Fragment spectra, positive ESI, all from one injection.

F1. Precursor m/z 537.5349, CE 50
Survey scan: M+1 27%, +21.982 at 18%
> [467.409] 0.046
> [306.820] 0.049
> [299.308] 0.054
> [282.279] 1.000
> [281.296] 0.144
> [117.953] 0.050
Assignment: C34H69N2O2+; most likely C34H68N2O2 as [M+H]+. No structure assigned. Class: Fatty Acyls. RT 18.6 min.
Chance of each structure for C34H68N2O2 [M+H]+: N-[2-(hexadecanoylamino)ethyl]hexadecanamide, CCCCCCCCCCCCCCCC(=O)NCCNC(=O)CCCCCCCCCCCCCCC (55%) | 2-hexyl-N-[2-(2-hexyldecanoylamino)ethyl]decanamide, CCCCCCCCC(CCCCCC)C(=O)NCCNC(=O)C(CCCCCC)CCCCCCCC (4%) | not listed (41%)
Annotated peaks: 281.296: C18H37N2+ | 282.279: C18H36NO+

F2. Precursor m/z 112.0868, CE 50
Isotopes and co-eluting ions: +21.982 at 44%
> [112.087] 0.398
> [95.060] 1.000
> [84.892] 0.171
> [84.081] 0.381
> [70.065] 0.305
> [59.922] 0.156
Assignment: Ion formula C5H10N3+; adduct and structure open. RT 18.8 min.
Annotated peaks: 70.065: C4H8N+ loss of CH2N2 | 95.060: C5H7N2+ loss of NH3 | 112.087: C5H10N3+ precursor

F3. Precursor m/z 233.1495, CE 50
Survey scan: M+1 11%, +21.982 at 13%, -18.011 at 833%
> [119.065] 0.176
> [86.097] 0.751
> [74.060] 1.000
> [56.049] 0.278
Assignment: C10H21N2O4+; most likely C10H20N2O4 as [M+H]+. No structure assigned. Class: Carboxylic acids and derivatives. RT 18.8 min.
Chance of each structure for C10H20N2O4 [M+H]+: Threonylleucine, CC(C)CC(NC(=O)C(N)C(C)O)C(=O)O (11%) | Thr-Ile, CCC(C)C(NC(=O)C(N)C(C)O)C(=O)O (5%) | not listed (84%)
Annotated peaks: 56.049: C3H6N+ loss of C7H15NO4 | 74.060: C3H8NO+ loss of C7H13NO3 | 86.097: C5H12N+ loss of C5H9NO4

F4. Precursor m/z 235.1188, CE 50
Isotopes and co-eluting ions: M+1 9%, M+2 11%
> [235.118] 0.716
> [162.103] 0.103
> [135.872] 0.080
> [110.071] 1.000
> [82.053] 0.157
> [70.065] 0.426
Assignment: Ion formula C11H15N4O2+; adduct and structure open. Class: Carboxylic acids and derivatives. RT 18.9 min.
Annotated peaks: 70.065: C4H8N+ loss of C7H7N3O2 | 110.071: C5H8N3+ loss of C6H7NO2 | 162.103: C9H12N3+ loss of C2H3NO2 | 235.118: C11H15N4O2+ precursor

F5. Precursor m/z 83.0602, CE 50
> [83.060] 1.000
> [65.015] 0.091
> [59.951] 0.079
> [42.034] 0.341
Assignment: Ion formula C4H7N2+; adduct and structure open. Possibly formed in the source. RT 19.0 min.
Annotated peaks: 42.034: C2H4N+ loss of C2H3N | 83.060: C4H7N2+ precursor

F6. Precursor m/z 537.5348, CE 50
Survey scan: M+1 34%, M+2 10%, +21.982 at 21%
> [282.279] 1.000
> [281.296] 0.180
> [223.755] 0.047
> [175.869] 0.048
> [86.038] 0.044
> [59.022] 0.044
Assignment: Ion formula C34H69N2O2+; adduct and structure open. Class: Fatty Acyls. RT 19.0 min.
Annotated peaks: 282.279: C18H36NO+

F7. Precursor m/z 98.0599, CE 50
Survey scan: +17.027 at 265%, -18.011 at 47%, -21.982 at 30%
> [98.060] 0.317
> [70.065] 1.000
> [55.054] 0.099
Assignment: Ion formula C5H8NO+; adduct and structure open. RT 19.3 min.
Chance of each structure for C5H9NO2 [M+H-H2O]+: Proline, O=C(O)C1CCCN1 (18%) | not listed (82%)
Annotated peaks: 55.054: C4H7+ loss of HNCO | 70.065: C4H8N+ loss of CO | 98.060: C5H8NO+ precursor

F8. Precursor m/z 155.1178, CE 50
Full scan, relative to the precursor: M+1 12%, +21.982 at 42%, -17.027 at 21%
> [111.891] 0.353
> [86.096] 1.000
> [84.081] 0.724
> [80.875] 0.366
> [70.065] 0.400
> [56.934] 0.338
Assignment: Ion formula C8H15N2O+; adduct and structure open. RT 19.5 min.
Annotated peaks: 70.065: C4H8N+ loss of C4H7NO | 84.081: C5H10N+ loss of C3H5NO | 86.096: C5H12N+ loss of C3H3NO

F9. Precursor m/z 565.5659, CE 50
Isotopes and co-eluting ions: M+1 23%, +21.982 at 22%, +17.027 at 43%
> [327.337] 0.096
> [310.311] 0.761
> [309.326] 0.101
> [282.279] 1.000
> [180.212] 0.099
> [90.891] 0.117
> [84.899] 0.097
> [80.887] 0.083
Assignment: C36H73N2O2+; most likely C36H72N2O2 as [M+H]+. No structure assigned. RT 19.7 min.
Chance of each structure for C36H72N2O2 [M+H]+: N-[2-(hexadecanoylamino)ethyl]octadecanamide, CCCCCCCCCCCCCCCCCC(=O)NCCNC(=O)CCCCCCCCCCCCCCC (54%) | not listed (46%)
Annotated peaks: 282.279: C18H36NO+ | 309.326: C20H41N2+ | 310.311: C20H40NO+ | 327.337: C20H43N2O+

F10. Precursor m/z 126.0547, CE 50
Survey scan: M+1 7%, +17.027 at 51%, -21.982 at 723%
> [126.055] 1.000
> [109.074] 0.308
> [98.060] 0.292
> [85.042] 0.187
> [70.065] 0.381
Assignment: Ion formula C6H8NO2+; adduct and structure open. RT 20.0 min.
Annotated peaks: 70.065: C4H8N+ loss of C2O2 | 98.060: C5H8NO+ loss of CO | 126.055: C6H8NO2+ precursor

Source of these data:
Species: Escherichia coli
Instrument: Thermo Orbitrap Exploris 240
Sample metadata: treatment: untreated growth control; time: 0 h; material: culture supernatant; strain: clinical isolate
Project: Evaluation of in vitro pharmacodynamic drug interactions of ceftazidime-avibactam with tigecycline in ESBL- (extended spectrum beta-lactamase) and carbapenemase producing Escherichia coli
